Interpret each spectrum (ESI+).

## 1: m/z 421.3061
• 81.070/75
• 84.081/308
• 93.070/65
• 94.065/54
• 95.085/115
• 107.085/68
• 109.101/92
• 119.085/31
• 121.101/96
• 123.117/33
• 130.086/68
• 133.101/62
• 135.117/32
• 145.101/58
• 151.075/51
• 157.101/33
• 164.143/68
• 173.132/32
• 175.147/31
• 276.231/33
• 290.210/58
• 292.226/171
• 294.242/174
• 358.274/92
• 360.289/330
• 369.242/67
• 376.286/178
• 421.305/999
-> Ion formula probably C24H41N2O4+. Retention 251 s.
Peaks:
- 421.305 C24H41N2O4+ (precursor)
- 376.286 C23H38NO3+
- 360.289 C23H38NO2+
- 358.274 C23H36NO2+
- 294.242 C18H32NO2+
- 292.226 C18H30NO2+
- 276.231 C18H30NO+
- 175.147 C13H19+
- 173.132 C13H17+
- 164.143 C11H18N+
- 157.101 C12H13+
- 151.075 C9H11O2+
- 145.101 C11H13+
- 135.117 C10H15+
- 133.101 C10H13+
- 130.086 C6H12NO2+
- 123.117 C9H15+
- 121.101 C9H13+
- 119.085 C9H11+
- 109.101 C8H13+
- 107.085 C8H11+
- 95.085 C7H11+
- 94.065 C6H8N+
- 93.070 C7H9+
- 84.081 C5H10N+
- 81.070 C6H9+

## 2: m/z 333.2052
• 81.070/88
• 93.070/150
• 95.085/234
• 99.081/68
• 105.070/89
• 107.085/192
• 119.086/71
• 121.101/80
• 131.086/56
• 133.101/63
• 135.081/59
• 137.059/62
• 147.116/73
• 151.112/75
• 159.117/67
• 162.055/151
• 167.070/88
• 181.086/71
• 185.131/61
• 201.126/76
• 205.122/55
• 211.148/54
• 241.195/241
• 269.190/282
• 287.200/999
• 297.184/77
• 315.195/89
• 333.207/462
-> Ion C20H29O4+, likely [M+H]+ of C20H28O4; structure open. Retention 247 s.
Peaks:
- 333.207 C20H29O4+ (precursor)
- 315.195 C20H27O3+
- 297.184 C20H25O2+
- 287.200 C19H27O2+
- 269.190 C19H25O+
- 241.195 C18H25+
- 211.148 C16H19+
- 205.122 C13H17O2+
- 181.086 C10H13O3+
- 167.070 C9H11O3+
- 159.117 C12H15+
- 151.112 C10H15O+
- 147.116 C11H15+
- 137.059 C8H9O2+
- 135.081 C9H11O+
- 133.101 C10H13+
- 131.086 C10H11+
- 121.101 C9H13+
- 119.086 C9H11+
- 107.085 C8H11+
- 105.070 C8H9+
- 99.081 C6H11O+
- 95.085 C7H11+
- 93.070 C7H9+
- 81.070 C6H9+
Structure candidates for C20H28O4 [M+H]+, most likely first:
- pinusolidic acid, C=C1CCC2C(C)(C(=O)O)CCCC2(C)C1CCC1=CCOC1=O 11%
- something else 89%

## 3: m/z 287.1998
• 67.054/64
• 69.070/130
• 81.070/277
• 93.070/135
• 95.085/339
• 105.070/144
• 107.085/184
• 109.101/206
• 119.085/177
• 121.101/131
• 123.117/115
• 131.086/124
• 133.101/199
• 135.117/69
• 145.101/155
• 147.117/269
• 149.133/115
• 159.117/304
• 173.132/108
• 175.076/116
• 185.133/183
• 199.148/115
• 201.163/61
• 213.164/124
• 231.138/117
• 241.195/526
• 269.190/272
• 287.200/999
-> The ion is C19H27O2+. Possibly an in-source product of scan 2. Retention 248 s.
Peaks:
- 287.200 C19H27O2+ (precursor)
- 269.190 C19H25O+
- 241.195 C18H25+
- 231.138 C15H19O2+
- 213.164 C16H21+
- 201.163 C15H21+
- 199.148 C15H19+
- 185.133 C14H17+
- 175.076 C11H11O2+
- 173.132 C13H17+
- 159.117 C12H15+
- 149.133 C11H17+
- 147.117 C11H15+
- 145.101 C11H13+
- 135.117 C10H15+
- 133.101 C10H13+
- 131.086 C10H11+
- 123.117 C9H15+
- 121.101 C9H13+
- 119.085 C9H11+
- 109.101 C8H13+
- 107.085 C8H11+
- 105.070 C8H9+
- 95.085 C7H11+
- 93.070 C7H9+
- 81.070 C6H9+
- 69.070 C5H9+
- 67.054 C5H7+

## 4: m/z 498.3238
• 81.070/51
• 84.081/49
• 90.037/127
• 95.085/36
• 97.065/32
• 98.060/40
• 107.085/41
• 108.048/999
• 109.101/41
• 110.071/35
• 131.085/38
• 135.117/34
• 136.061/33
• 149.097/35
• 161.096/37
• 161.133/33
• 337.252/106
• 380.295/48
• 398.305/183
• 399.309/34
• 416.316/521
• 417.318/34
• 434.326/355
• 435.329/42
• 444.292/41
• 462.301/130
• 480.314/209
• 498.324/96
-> Ion C27H48NO5S+, likely [M+H]+ of C27H47NO5S; structure open. Likely class: Steroids and steroid derivatives. Retention 240 s.
Peaks:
- 498.324 C27H48NO5S+ (precursor)
- 480.314 C27H46NO4S+
- 444.292 C27H42NO2S+
- 434.326 C26H44NO4+
- 416.316 C26H42NO3+
- 398.305 C26H40NO2+
- 380.295 C26H38NO+
- 337.252 C24H33O+
- 109.101 C8H13+
- 108.048 C3H10NOS+
- 107.085 C8H11+
- 90.037 C3H8NS+
- 84.081 C5H10N+
- 81.070 C6H9+
Structure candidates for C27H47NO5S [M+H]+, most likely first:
- CC(CCC(=O)NCCS(C)=O)C1CCC2C3C(O)CC4CC(O)CCC4(C)C3CC(O)C12C 19%
- CC(CCC(=O)NCCS(C)=O)C1CCC2C3C(O)C(O)C4CC(O)CCC4(C)C3CCC12C (in silico) 11%
- something else 70%

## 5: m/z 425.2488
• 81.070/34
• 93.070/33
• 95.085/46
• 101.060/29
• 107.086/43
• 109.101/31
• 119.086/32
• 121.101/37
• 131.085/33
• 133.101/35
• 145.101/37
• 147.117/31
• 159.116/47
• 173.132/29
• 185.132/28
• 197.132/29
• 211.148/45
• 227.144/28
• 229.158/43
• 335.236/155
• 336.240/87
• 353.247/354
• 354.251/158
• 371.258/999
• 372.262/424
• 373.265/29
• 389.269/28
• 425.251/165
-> Unassigned. Retention 251 s.

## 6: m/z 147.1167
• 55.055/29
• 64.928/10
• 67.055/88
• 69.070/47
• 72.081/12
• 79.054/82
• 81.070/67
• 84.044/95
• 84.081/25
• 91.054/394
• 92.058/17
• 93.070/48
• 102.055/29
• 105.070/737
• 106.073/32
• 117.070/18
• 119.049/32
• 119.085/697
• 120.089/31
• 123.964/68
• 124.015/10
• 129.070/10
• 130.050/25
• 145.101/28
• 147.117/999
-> The ion is C11H15+. Possibly formed in the source. Retention 242 s.
Peaks:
- 147.117 C11H15+ (precursor)
- 119.085 C9H11+
- 105.070 C8H9+
- 93.070 C7H9+
- 91.054 C7H7+
- 81.070 C6H9+
- 79.054 C6H7+
- 69.070 C5H9+
- 67.055 C5H7+

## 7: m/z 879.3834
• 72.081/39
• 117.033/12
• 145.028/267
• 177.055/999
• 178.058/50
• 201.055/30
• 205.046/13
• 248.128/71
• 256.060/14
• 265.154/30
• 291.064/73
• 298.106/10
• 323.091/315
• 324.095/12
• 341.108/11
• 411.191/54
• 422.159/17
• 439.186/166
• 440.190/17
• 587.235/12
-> Unknown. Retention 248 s.

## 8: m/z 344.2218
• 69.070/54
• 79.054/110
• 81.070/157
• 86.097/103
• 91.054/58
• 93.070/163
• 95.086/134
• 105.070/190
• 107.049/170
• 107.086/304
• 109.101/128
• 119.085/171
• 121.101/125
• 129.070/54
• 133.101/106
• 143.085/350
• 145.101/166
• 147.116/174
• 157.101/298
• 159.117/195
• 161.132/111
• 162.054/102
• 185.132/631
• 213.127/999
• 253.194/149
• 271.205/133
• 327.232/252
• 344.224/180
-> The ion is C21H30NO3+. Retention 250 s.
Peaks:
- 344.224 C21H30NO3+ (precursor)
- 271.205 C19H27O+
- 253.194 C19H25+
- 213.127 C15H17O+
- 185.132 C14H17+
- 162.054 C9H8NO2+
- 161.132 C12H17+
- 159.117 C12H15+
- 157.101 C12H13+
- 147.116 C11H15+
- 145.101 C11H13+
- 143.085 C11H11+
- 133.101 C10H13+
- 129.070 C10H9+
- 121.101 C9H13+
- 119.085 C9H11+
- 109.101 C8H13+
- 107.086 C8H11+
- 107.049 C7H7O+
- 105.070 C8H9+
- 95.086 C7H11+
- 93.070 C7H9+
- 91.054 C7H7+
- 86.097 C5H12N+
- 81.070 C6H9+
- 79.054 C6H7+
- 69.070 C5H9+

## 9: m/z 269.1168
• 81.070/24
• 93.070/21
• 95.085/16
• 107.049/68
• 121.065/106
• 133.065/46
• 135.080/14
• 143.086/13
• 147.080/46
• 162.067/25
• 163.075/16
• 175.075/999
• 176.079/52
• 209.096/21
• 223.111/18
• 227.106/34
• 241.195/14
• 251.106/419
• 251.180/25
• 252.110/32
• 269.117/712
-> The ion is C17H17O3+. Retention 247 s.
Peaks:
- 269.117 C17H17O3+ (precursor)
- 251.106 C17H15O2+
- 175.075 C11H11O2+
- 147.080 C10H11O+
- 133.065 C9H9O+
- 121.065 C8H9O+
- 107.049 C7H7O+

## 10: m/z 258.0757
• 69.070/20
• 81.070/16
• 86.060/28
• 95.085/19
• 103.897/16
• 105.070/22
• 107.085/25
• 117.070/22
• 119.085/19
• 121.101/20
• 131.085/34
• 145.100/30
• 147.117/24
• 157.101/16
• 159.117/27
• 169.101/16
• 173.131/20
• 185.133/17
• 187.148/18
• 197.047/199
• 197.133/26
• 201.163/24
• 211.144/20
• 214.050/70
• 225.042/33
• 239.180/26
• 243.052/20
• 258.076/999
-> Ion C14H12NO4+, likely [M+H]+ of C14H11NO4; structure open. Retention 245 s.
Peaks:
- 258.076 C14H12NO4+ (precursor)
- 225.042 C13H7NO3+•
- 214.050 C12H8NO3+
- 197.047 C12H7NO2+•
- 117.070 C9H9+
- 105.070 C8H9+
Structure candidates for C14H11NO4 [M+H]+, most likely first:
- 1,2-dimethoxyphenoxazin-3-one, COc1c2nc3ccccc3oc-2cc(=O)c1OC 5%
- COc1ccc2c(c1OC)C(=O)c1c[nH]cc1C2=O (in silico) 5%
- something else 90%

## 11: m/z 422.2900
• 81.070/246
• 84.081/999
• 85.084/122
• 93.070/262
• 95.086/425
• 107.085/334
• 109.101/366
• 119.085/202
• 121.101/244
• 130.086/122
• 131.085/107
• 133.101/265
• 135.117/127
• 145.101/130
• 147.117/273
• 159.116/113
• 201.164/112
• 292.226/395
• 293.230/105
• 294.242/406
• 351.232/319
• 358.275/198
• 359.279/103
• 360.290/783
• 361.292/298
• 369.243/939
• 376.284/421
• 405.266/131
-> The ion is C24H40NO5+. Retention 250 s.
Peaks:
- 376.284 C23H38NO3+
- 369.243 C24H33O3+
- 360.290 C23H38NO2+
- 358.275 C23H36NO2+
- 351.232 C24H31O2+
- 294.242 C18H32NO2+
- 201.164 C15H21+
- 159.116 C12H15+
- 147.117 C11H15+
- 145.101 C11H13+
- 135.117 C10H15+
- 133.101 C10H13+
- 131.085 C10H11+
- 121.101 C9H13+
- 119.085 C9H11+
- 109.101 C8H13+
- 107.085 C8H11+
- 95.086 C7H11+
- 93.070 C7H9+
- 81.070 C6H9+

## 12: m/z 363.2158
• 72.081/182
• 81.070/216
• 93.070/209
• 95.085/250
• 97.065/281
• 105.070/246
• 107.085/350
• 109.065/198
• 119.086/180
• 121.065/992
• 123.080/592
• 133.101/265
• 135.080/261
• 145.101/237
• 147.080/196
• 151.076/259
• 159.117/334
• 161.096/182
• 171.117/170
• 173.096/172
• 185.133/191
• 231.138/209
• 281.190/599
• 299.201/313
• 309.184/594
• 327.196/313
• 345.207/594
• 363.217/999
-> Ion C21H31O5+, likely [M+H]+ of C21H30O5; structure open. Likely class: Steroids and steroid derivatives. Retention 244 s.
Peaks:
- 363.217 C21H31O5+ (precursor)
- 345.207 C21H29O4+
- 327.196 C21H27O3+
- 309.184 C21H25O2+
- 299.201 C20H27O2+
- 281.190 C20H25O+
- 231.138 C15H19O2+
- 185.133 C14H17+
- 173.096 C12H13O+
- 171.117 C13H15+
- 161.096 C11H13O+
- 159.117 C12H15+
- 151.076 C9H11O2+
- 147.080 C10H11O+
- 145.101 C11H13+
- 135.080 C9H11O+
- 133.101 C10H13+
- 123.080 C8H11O+
- 121.065 C8H9O+
- 119.086 C9H11+
- 109.065 C7H9O+
- 107.085 C8H11+
- 105.070 C8H9+
- 97.065 C6H9O+
- 95.085 C7H11+
- 93.070 C7H9+
- 81.070 C6H9+
Structure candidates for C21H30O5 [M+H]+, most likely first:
- Hydrocortisone, CC12CCC(=O)C=C1CCC1C2C(O)CC2(C)C1CCC2(O)C(=O)CO 13%
- 6-Hydroxycorticosterone, CC12CCC(=O)C=C1C(O)CC1C2C(O)CC2(C)C(C(=O)CO)CCC12 7%
- CC12CCC(=O)C=C1CCC1C2C(O)CC2(C=O)C(C(O)CO)CCC12 6%
- CC12CCC(=O)C=C1CCC1C2C(O)CC2(C)C(C(=O)C(O)O)CCC12 5%
- something else 69%

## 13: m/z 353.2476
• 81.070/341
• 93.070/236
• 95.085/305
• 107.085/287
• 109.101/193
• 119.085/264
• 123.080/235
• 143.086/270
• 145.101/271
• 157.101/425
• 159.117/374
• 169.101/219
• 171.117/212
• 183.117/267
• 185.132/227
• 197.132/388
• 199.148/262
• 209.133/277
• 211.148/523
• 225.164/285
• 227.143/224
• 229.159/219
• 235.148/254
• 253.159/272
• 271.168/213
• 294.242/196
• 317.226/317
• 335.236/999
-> Not annotated. Retention 252 s.

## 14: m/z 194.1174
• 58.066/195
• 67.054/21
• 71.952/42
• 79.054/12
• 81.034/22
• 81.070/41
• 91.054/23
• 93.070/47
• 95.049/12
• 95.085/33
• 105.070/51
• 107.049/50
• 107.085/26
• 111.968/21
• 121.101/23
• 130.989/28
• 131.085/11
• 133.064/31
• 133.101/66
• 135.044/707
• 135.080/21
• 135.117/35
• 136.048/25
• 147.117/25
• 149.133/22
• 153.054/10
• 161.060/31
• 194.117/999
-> The ion is C11H16NO2+. Retention 241 s.
Peaks:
- 194.117 C11H16NO2+ (precursor)
- 135.117 C10H15+
- 135.044 C8H7O2+
- 133.101 C10H13+
- 133.064 C9H9O+
- 107.049 C7H7O+
- 105.070 C8H9+
- 95.085 C7H11+
- 93.070 C7H9+
- 81.070 C6H9+
- 58.066 C3H8N+
Structure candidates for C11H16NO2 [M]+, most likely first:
- (4-carboxyphenyl)methyl-trimethylazanium, C[N+](C)(C)Cc1ccc(C(=O)O)cc1 30%
- something else 70%

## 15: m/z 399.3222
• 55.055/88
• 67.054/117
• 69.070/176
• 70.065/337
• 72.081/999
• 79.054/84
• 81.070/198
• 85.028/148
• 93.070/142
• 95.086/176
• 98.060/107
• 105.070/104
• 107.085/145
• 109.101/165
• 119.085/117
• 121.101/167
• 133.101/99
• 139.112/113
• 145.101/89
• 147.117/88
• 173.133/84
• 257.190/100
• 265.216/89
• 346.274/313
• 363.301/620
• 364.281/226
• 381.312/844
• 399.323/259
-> Ion C22H43N2O4+, likely [M+H]+ of C22H42N2O4; structure open. Retention 246 s.
Peaks:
- 399.323 C22H43N2O4+ (precursor)
- 381.312 C22H41N2O3+
- 363.301 C22H39N2O2+
- 346.274 C22H36NO2+
- 265.216 C17H29O2+
- 173.133 C13H17+
- 147.117 C11H15+
- 145.101 C11H13+
- 139.112 C9H15O+
- 133.101 C10H13+
- 121.101 C9H13+
- 119.085 C9H11+
- 109.101 C8H13+
- 107.085 C8H11+
- 105.070 C8H9+
- 98.060 C5H8NO+
- 95.086 C7H11+
- 93.070 C7H9+
- 85.028 C4H5O2+
- 81.070 C6H9+
- 79.054 C6H7+
- 72.081 C4H10N+
- 70.065 C4H8N+
- 69.070 C5H9+
- 67.054 C5H7+
- 55.055 C4H7+

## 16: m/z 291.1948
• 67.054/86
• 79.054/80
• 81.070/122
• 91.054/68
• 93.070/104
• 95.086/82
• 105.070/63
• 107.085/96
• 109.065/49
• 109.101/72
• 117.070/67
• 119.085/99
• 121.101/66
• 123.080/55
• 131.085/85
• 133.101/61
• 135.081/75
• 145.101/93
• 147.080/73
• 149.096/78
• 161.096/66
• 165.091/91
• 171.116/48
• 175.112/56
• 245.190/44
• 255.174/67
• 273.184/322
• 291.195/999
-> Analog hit: FA 18:2;O3 | [M+H-2H2O]+ | delta -2.0157 | -H2. (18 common, 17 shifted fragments) Ion formula C18H27O3+. The scaffold is a hypothesis. Retention 248 s.
Peaks:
- 291.195 C18H27O3+ (precursor)
- 273.184 C18H25O2+
- 255.174 C18H23O+
- 245.190 C17H25O+
- 171.116 C13H15+
- 161.096 C11H13O+
- 149.096 C10H13O+
- 147.080 C10H11O+
- 145.101 C11H13+
- 135.081 C9H11O+
- 133.101 C10H13+
- 131.085 C10H11+
- 123.080 C8H11O+
- 121.101 C9H13+
- 119.085 C9H11+
- 117.070 C9H9+
- 109.101 C8H13+
- 109.065 C7H9O+
- 107.085 C8H11+
- 105.070 C8H9+
- 95.086 C7H11+
- 93.070 C7H9+
- 91.054 C7H7+
- 81.070 C6H9+
- 79.054 C6H7+
- 67.054 C5H7+

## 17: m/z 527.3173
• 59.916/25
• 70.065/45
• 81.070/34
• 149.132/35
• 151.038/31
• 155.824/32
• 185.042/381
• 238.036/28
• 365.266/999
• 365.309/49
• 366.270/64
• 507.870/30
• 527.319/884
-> Ion C26H48NaO9+, likely [M+Na]+ of C26H48O9; structure open. Retention 243 s.
Peaks:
- 527.319 C26H48NaO9+ (precursor)
- 365.266 C20H38NaO4+
- 185.042 C6H10NaO5+

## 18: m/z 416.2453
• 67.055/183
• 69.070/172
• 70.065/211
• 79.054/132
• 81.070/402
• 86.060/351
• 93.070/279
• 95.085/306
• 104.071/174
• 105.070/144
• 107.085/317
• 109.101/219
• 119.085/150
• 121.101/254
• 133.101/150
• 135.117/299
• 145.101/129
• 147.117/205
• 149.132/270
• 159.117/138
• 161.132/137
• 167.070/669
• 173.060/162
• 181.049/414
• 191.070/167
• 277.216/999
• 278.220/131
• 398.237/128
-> Formula C21H37NO5S ([M+H]+), rings plus double bonds: 4. No structure assigned. Retention 249 s.
Peaks:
- 398.237 C21H36NO4S+
- 277.216 C18H29O2+
- 191.070 C11H11O3+
- 181.049 C9H9O4+
- 173.060 C11H9O2+
- 167.070 C9H11O3+
- 161.132 C12H17+
- 159.117 C12H15+
- 149.132 C11H17+
- 147.117 C11H15+
- 145.101 C11H13+
- 135.117 C10H15+
- 133.101 C10H13+
- 121.101 C9H13+
- 119.085 C9H11+
- 109.101 C8H13+
- 107.085 C8H11+
- 105.070 C8H9+
- 104.071 C4H10NO2+
- 95.085 C7H11+
- 93.070 C7H9+
- 86.060 C4H8NO+
- 81.070 C6H9+
- 79.054 C6H7+
- 70.065 C4H8N+
- 69.070 C5H9+
- 67.055 C5H7+

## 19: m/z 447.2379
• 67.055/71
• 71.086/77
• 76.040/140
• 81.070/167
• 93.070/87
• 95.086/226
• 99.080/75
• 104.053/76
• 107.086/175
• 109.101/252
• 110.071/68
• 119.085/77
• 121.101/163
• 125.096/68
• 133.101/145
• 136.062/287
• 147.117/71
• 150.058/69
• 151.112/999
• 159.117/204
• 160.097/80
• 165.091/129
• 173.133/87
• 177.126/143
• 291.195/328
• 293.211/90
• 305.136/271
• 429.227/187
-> The ion is C25H35O7+. Retention 249 s.
Peaks:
- 429.227 C25H33O6+
- 293.211 C18H29O3+
- 291.195 C18H27O3+
- 173.133 C13H17+
- 165.091 C10H13O2+
- 159.117 C12H15+
- 151.112 C10H15O+
- 147.117 C11H15+
- 133.101 C10H13+
- 125.096 C8H13O+
- 121.101 C9H13+
- 119.085 C9H11+
- 109.101 C8H13+
- 107.086 C8H11+
- 99.080 C6H11O+
- 95.086 C7H11+
- 93.070 C7H9+
- 81.070 C6H9+
- 71.086 C5H11+
- 67.055 C5H7+

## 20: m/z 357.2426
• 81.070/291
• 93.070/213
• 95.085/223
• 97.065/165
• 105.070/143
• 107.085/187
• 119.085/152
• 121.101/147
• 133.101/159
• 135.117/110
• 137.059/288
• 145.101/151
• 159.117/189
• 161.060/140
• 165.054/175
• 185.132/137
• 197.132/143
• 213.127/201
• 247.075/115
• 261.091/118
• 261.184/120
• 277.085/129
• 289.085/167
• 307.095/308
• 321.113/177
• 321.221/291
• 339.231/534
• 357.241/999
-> The ion is C23H33O3+. Retention 239 s.
Peaks:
- 357.241 C23H33O3+ (precursor)
- 339.231 C23H31O2+
- 321.221 C23H29O+
- 261.184 C17H25O2+
- 213.127 C15H17O+
- 197.132 C15H17+
- 185.132 C14H17+
- 165.054 C9H9O3+
- 161.060 C10H9O2+
- 159.117 C12H15+
- 145.101 C11H13+
- 137.059 C8H9O2+
- 135.117 C10H15+
- 133.101 C10H13+
- 121.101 C9H13+
- 119.085 C9H11+
- 107.085 C8H11+
- 105.070 C8H9+
- 97.065 C6H9O+
- 95.085 C7H11+
- 93.070 C7H9+
- 81.070 C6H9+
Structure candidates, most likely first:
- Digitoxigenin, CC12CCC(O)CC1CCC1C2CCC2(C)C(C3=CC(=O)OC3)CCC12O as [M+H-H2O]+ 11%
- beta-Anhydroepidigitoxigenin, CC12CCC3C(CCC4CC(O)CCC43C)C1=CCC2C1=CC(=O)OC1 as [M+H]+ 10%
- Rostafuroxin, CC12CCC(O)CC1CCC1C2CCC2(C)C(O)(c3ccoc3)CCC12O as [M+H-H2O]+ 9%
- CC12CCC(O)CC1CCC1C2CCC2(C)C(c3ccoc3)CC3OC312 as [M+H]+ 8%
- C=C1CCC2(CCC3C4CC(O)C5=CC(=O)CCC5(C)C4CCC32C)O1 as [M+H]+ 3%
- something else 59%

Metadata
Sample origin: Homo sapiens
Mass spectrometer: Q Exactive
Preparation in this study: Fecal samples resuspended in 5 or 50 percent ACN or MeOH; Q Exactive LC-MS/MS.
Extract: 5% methanol
Material: feces
Data set: Fecal characterization test dataset
Repository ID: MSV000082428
